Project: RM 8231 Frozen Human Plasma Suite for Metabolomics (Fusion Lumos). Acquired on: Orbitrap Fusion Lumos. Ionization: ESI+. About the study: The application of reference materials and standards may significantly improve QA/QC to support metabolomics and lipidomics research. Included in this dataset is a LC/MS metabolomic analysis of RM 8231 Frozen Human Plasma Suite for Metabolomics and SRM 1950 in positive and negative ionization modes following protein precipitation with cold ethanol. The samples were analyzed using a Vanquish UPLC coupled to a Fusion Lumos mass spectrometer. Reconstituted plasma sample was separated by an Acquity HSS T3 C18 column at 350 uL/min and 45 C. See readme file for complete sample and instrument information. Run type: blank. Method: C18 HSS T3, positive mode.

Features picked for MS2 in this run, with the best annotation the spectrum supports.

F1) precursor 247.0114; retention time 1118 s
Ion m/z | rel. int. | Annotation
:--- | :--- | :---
229.0005 | 0.388 | C10H11BrF+ loss of H2O
218.9282 | 0.148 | 
200.9169 | 0.219 | 
173.0110 | 0.186 | 
163.1472 | 0.156 | 
161.0108 | 0.156 | 
158.9953 | 0.155 | 
149.1315 | 0.509 | 
143.0004 | 0.230 | 
135.1160 | 0.727 | 
131.0008 | 0.194 | 
121.1003 | 0.959 | C9H13+
116.9855 | 0.149 | 
109.1004 | 0.279 | C8H13+
107.0847 | 0.823 | C8H11+
98.9745 | 0.209 | 
95.0847 | 0.723 | C7H11+
93.0691 | 1.000 | C7H9+
91.0537 | 0.176 | C7H7+
84.9589 | 0.500 | 
83.0847 | 0.217 | C6H11+
81.0692 | 0.858 | C6H9+
79.0536 | 0.616 | C6H7+
69.0693 | 0.399 | C5H9+
67.0537 | 0.485 | C5H7+
57.0694 | 0.225 | C4H9+
56.9644 | 0.325 | 
55.0538 | 0.313 | C4H7+
Annotation: C10H13BrFO+ fits the precursor and fragments; [M+H]+ of C10H12BrFO. Structure not assigned.

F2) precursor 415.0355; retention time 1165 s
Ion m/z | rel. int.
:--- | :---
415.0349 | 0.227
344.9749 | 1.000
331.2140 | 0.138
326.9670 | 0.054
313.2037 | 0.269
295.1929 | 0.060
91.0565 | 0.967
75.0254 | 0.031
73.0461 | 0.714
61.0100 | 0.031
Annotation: Not annotated.

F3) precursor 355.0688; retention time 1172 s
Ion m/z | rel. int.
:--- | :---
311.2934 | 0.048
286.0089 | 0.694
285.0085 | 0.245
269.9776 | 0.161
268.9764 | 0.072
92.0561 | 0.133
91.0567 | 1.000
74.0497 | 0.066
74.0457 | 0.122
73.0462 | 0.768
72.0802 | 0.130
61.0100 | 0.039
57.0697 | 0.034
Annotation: Not annotated.

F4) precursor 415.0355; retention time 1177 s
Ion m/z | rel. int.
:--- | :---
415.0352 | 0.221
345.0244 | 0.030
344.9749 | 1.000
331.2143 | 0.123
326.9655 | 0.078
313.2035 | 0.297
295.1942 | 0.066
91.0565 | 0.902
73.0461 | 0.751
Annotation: Unassigned.

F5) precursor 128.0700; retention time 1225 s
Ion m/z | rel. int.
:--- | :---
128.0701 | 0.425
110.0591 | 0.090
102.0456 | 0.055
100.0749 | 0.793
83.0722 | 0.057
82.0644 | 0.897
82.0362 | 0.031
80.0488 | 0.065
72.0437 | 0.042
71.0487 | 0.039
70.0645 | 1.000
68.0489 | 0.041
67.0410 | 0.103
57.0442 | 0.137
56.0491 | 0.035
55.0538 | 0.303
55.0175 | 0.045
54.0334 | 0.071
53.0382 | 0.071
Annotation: Unknown.

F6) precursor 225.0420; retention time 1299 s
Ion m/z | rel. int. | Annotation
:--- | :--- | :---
225.0419 | 1.000 | precursor
211.0082 | 0.030 | 
209.0107 | 0.109 | C6H9O6S+ loss of CH4
207.0318 | 0.021 | 
155.0836 | 0.006 | 
105.0326 | 0.010 | C7H5O+
97.0274 | 0.006 | C5H5O2+
95.0846 | 0.020 | C7H11+
91.0564 | 0.006 | C4H11S+
84.9588 | 0.025 | 
83.0850 | 0.008 | C6H11+
81.0693 | 0.010 | C6H9+
73.0459 | 0.005 | 
71.0489 | 0.009 | C4H7O+
69.0692 | 0.007 | C5H9+
69.0329 | 0.006 | C4H5O+
67.0536 | 0.013 | C5H7+
57.0694 | 0.017 | C4H9+
56.9644 | 0.007 | 
55.0537 | 0.010 | C4H7+
Annotation: Precursor ion composition C7H13O6S+; no structure assigned.
